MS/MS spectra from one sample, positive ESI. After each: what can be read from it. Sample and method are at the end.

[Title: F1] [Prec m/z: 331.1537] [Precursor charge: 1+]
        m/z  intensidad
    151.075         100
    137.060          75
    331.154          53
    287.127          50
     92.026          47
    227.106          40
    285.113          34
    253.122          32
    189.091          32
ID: Ion formula C19H23O5+; adduct and structure open. (p = 1.00).

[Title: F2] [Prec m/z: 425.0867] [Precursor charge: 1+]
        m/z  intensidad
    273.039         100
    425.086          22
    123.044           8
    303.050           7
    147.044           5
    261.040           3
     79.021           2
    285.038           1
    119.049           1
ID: Ion formula C22H17O9+; adduct and structure open. (p = 1.00).

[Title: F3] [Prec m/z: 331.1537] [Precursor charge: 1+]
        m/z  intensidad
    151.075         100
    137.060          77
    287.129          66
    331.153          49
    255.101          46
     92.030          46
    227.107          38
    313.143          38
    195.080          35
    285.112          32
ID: Ion formula C19H23O5+; adduct and structure open. (p = 1.00).
